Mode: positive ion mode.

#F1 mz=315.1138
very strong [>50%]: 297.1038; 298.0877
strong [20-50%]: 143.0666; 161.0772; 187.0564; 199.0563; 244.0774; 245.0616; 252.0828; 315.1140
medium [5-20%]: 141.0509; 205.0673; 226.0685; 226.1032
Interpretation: Fragment formulas: 298.0877 C14H14F2NO4+, 297.1038 C14H15F2N2O3+, 252.0828 C13H12F2NO2+, 245.0616 C11H11F2O4+, 187.0564 C9H9F2O2+, 143.0666 C8H9F2+. Level 4: C14H16F2N2O4 | [M+H]+. Retention 1.1 min.

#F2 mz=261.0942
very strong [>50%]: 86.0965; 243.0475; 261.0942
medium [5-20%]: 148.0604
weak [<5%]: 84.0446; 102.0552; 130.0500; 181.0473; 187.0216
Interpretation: No confident match or formula. Retention 1.9 min.

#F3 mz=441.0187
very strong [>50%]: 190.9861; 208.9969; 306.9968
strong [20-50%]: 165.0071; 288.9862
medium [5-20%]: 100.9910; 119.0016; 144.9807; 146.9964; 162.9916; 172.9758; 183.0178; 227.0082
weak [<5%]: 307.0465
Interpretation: Unknown. Retention 2.5 min.

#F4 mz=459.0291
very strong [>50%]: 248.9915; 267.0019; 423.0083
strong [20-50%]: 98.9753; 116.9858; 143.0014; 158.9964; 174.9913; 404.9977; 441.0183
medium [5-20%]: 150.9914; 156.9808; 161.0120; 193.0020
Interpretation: Assigned ions: 423.0083 C10H17O14P2+, 267.0019 C4H13O9P2+, 248.9915 C4H11O8P2+. Ion C10H21O16P2+; neutral C10H20O16P2, RDBE 2; structure open. Retention 3.1 min.

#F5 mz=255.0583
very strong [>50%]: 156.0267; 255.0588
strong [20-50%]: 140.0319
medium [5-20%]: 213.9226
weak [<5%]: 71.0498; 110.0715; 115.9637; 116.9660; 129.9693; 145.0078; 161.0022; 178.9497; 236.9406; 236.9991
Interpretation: Likely formula C8H12N2O6 ([M+Na]+, ion C8H12N2NaO6+). Estimated probability 0.98. Retention 3.9 min.
Possible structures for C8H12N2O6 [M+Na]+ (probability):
  2-[(2-acetamidoacetyl)amino]butanedioic acid, CC(=O)NCC(=O)NC(CC(=O)O)C(=O)O, p=43%
  2-(2-formamidopropanoylamino)butanedioic acid, CC(NC=O)C(=O)NC(CC(=O)O)C(=O)O, p=5%
  something else, p=52%

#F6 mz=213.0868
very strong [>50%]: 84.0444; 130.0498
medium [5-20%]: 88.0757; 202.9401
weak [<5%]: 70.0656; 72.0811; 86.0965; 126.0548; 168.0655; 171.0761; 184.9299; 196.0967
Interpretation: Composition C9H13N2O4+; not identified further. Estimated probability 1.00. Retention 5.5 min.

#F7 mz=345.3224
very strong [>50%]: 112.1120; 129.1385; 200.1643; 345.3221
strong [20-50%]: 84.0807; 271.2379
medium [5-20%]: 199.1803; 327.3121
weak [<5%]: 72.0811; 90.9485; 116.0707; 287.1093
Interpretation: Likely formula C18H40N4O2 ([M+H]+, ion C18H41N4O2+). Estimated probability 0.99. Retention 6.0 min.
Possible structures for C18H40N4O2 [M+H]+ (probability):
  CCCCCC(O)CC(=O)NCCCNCCCCNCCCN (in silico), p=20%
  something else, p=80%

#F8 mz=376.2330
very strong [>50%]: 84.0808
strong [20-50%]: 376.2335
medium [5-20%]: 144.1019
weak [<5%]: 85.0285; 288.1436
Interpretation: Ion formula probably C18H34NO7+. Estimated probability 0.56. Retention 7.9 min.

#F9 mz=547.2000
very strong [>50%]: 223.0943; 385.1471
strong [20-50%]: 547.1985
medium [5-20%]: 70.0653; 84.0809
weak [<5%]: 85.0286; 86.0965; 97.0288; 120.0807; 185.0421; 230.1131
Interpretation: Main product ions: 385.1471 C16H26NaO9+, 223.0943 C10H16NaO4+. Likely formula C22H36O14 ([M+Na]+, ion C22H36NaO14+). Estimated probability 0.96. Retention 8.2 min.

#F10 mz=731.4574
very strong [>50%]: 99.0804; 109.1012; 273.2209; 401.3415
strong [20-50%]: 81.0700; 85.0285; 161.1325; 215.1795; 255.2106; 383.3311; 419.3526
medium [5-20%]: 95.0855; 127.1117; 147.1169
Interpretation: Fragment formulas: 401.3415 C27H45O2+, 273.2209 C19H29O+, 109.1012 C8H13+, 99.0804 C6H11O+. Likely formula C38H66O13 ([M+H]+, ion C38H67O13+). Estimated probability 0.98. Retention 8.7 min.

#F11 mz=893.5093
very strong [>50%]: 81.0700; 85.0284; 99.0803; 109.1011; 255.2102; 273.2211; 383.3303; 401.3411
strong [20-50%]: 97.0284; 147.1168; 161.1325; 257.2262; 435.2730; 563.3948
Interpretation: Likely formula C44H76O18 ([M+H]+, ion C44H77O18+). Estimated probability 0.97. Retention 8.7 min.

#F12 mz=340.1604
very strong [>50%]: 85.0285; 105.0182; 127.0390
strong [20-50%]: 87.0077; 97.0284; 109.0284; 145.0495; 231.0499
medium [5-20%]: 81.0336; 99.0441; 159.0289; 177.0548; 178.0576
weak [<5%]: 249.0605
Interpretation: Likely formula C13H22O9 ([M+NH4]+, ion C13H26NO9+). Estimated probability 0.98. Retention 9.0 min.
Possible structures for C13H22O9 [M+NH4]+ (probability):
  CCCCOC1OC(COC(=O)CC(=O)O)C(O)C(O)C1O (in silico), p=11%
  CC(C)COC1OC(COC(=O)CC(=O)O)C(O)C(O)C1O (in silico), p=3%
  something else, p=86%

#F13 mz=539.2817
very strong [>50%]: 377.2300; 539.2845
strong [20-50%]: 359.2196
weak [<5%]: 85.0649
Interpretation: Likely formula C26H44O10 ([M+Na]+, ion C26H44NaO10+). Estimated probability 0.99. Retention 9.3 min.

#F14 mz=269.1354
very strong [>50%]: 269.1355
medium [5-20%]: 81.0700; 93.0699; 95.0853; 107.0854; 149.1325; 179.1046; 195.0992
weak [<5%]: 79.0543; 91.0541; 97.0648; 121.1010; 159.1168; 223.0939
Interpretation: Fragments: 195.0992 C9H16NaO3+, 93.0699 C7H9+, 81.0700 C6H9+. Likely formula C12H22O5 ([M+Na]+, ion C12H22NaO5+). Estimated probability 0.96. Retention 9.8 min.

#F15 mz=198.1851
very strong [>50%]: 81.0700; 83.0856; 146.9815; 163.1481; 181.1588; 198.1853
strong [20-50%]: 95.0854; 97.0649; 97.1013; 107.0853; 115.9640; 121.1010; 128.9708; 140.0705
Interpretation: Composition C12H24NO+; not identified further. Estimated probability 1.00. Retention 10.0 min.

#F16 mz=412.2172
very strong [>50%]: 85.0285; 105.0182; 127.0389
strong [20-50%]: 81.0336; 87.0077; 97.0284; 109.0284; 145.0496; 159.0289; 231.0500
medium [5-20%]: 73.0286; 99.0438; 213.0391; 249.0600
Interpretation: Likely formula C17H30O10 ([M+NH4]+, ion C17H34NO10+). Estimated probability 0.94. Retention 10.4 min.

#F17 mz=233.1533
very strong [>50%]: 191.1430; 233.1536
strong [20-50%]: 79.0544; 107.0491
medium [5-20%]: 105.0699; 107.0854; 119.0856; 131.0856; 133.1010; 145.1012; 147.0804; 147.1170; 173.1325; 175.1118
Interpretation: Composition C15H21O2+; not identified further. Estimated probability 1.00. Retention 10.4 min.

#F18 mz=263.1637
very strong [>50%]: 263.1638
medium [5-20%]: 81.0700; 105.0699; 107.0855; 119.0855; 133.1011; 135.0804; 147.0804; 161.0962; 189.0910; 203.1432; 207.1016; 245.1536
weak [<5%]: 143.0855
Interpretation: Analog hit: 9,9a-dihydroxy-3,4a,5-trimethyl-5,6,7,8,8a,9-hexahydro-4H-benzo[f][1]benzofuran-2-one | CC1=C2CC3(C)C(C)CCCC3C(O)C2(O)OC1=O | [M+H-H2O]+ | delta +14.0157 | +CH2. That gives C16H23O3+. The formula is firmer than the structure. Retention 10.6 min.

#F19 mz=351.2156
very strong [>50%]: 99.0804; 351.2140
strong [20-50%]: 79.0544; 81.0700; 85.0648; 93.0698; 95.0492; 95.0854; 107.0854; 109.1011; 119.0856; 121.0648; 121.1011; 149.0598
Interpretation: Not annotated. Retention 10.6 min.

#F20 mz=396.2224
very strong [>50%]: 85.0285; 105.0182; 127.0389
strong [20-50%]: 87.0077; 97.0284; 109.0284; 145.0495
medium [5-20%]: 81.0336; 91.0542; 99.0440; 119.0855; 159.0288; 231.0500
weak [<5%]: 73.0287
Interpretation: Fragment formulas: 127.0389 C6H7O3+, 105.0182 C3H5O4+, 87.0077 C3H3O3+, 85.0285 C4H5O2+. Likely formula C17H30O9 ([M+NH4]+, ion C17H34NO9+). Estimated probability 1.00. Retention 11.0 min.
Possible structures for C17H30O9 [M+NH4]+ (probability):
  CCCCCCCCOC1OC(COC(=O)CC(=O)O)C(O)C(O)C1O (in silico), p=17%
  something else, p=83%

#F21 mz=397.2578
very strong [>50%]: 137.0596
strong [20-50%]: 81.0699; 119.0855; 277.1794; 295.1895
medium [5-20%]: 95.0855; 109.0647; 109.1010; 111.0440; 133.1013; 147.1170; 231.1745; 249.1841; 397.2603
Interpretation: Composition C22H37O6+; not identified further. Estimated probability 0.93. Retention 11.3 min.

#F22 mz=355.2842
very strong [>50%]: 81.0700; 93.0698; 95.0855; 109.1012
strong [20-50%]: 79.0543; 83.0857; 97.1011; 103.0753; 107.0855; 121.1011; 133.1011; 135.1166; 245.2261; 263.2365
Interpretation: Fragment formulas: 109.1012 C8H13+, 95.0855 C7H11+, 81.0700 C6H9+. Likely formula C21H38O4 ([M+H]+, ion C21H39O4+). Class: Fatty Acyls. Estimated probability 0.96. Retention 11.6 min.

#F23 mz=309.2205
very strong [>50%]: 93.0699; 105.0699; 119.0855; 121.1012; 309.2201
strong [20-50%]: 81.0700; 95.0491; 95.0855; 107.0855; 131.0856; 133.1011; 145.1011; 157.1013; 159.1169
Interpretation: Main product ions: 121.1012 C9H13+, 105.0699 C8H9+, 93.0699 C7H9+. Composition C22H29O+; not identified further. Estimated probability 0.97. Retention 12.4 min.

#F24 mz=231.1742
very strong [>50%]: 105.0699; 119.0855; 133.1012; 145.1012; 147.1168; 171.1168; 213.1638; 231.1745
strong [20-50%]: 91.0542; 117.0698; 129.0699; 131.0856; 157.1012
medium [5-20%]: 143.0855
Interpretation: Level 3: related to the [M+H-2H2O]+ ion of 5-hydroxyculmorin, CC1(C)C(O)CCC2(C)C3C(O)CC2(C)C(O)C31, with +C (+12.0000 Da). Ion formula C16H23O+. The link is tentative. Retention 12.5 min.

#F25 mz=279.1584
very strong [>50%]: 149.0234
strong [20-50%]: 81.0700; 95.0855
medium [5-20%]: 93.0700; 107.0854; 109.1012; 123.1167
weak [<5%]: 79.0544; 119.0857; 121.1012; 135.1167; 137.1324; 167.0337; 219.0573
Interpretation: Fragment formulas: 149.0234 C8H5O3+, 109.1012 C8H13+, 95.0855 C7H11+, 81.0700 C6H9+. C16H22O4, [M+H]+: Dibutyl phthalate or an isomer (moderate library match). CCCCOC(=O)c1ccccc1C(=O)OCCCC. Retention 12.6 min.

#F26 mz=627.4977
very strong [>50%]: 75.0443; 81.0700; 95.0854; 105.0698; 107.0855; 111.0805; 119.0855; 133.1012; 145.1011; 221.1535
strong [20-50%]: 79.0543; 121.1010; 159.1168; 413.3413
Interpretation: Ion formula probably C40H67O5+. This ion alone may not settle the call. Estimated probability 0.69. Retention 13.2 min.

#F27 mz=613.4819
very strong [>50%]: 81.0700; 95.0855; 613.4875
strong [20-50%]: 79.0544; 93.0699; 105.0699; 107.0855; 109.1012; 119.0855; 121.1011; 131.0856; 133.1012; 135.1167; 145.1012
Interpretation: Main product ions: 121.1011 C9H13+, 119.0855 C9H11+, 109.1012 C8H13+, 95.0855 C7H11+, 93.0699 C7H9+, 81.0700 C6H9+. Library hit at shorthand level: DG 36:6 | C39H64O5 | [M+H]+. Retention 13.3 min.

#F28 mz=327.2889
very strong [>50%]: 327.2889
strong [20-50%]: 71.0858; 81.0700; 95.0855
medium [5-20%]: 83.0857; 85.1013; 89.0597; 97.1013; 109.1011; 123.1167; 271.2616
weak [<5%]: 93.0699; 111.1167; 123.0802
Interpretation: Composition C20H39O3+; not identified further. Estimated probability 0.99. Retention 13.5 min.

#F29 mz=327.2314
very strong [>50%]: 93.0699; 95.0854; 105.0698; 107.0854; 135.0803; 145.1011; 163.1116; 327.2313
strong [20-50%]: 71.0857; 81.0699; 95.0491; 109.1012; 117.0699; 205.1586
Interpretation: Likely formula C22H30O2 ([M+H]+, ion C22H31O2+). Estimated probability 0.75. Retention 13.7 min.

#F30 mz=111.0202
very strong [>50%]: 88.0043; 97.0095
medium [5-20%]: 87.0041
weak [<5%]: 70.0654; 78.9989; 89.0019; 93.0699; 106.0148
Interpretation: Unknown. Retention 13.8 min.

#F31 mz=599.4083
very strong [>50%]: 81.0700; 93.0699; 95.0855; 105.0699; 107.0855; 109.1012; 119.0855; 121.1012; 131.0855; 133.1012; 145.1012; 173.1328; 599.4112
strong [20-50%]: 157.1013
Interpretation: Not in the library, but it fragments like Antheraxanthin (CC(C=CC=C(C)C=CC1=C(C)CC(O)CC1(C)C)=CC=CC=C(C)C=CC=C(C)C=CC12OC1(C)CC(O)CC2(C)C) offset by +13.9793 = +O -H2. Likely C40H54O4, observed as [M+H]+. The formula is firmer than the structure. Retention 13.9 min.

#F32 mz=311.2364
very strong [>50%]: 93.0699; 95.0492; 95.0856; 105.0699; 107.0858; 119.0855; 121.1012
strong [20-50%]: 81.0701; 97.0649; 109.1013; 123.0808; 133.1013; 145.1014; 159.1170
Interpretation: Composition C22H31O+; not identified further. Estimated probability 0.99. Retention 14.6 min.

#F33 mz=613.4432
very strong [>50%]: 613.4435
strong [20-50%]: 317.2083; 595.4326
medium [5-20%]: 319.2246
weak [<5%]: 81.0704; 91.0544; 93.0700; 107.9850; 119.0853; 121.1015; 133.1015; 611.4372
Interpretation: Likely formula C36H62O6 ([M+Na]+, ion C36H62NaO6+). Estimated probability 0.76. Retention 14.7 min.
Possible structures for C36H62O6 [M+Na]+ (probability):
  CCCCCC1OC1CC=CCCCCCCCC(=O)OOC(=O)CCCCCCCC=CCC1OC1CCCCC (in silico), p=12%
  something else, p=88%

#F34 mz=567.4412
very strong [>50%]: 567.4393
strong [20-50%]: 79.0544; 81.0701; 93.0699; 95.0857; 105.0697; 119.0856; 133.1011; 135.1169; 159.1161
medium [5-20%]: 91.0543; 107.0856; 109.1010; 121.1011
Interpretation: Composition C37H59O4+; not identified further. Estimated probability 0.99. Retention 15.1 min.

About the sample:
Source: Solanum lycopersicum
Mass spectrometer: Q Exactive
Extract: methanol-water (1:1)
Time: 1 days post planting
Method: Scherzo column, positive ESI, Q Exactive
Material: Seedling
Data set: Tomato Endophyte Positive Mode
Keywords: Tomato, Endophyte
MassIVE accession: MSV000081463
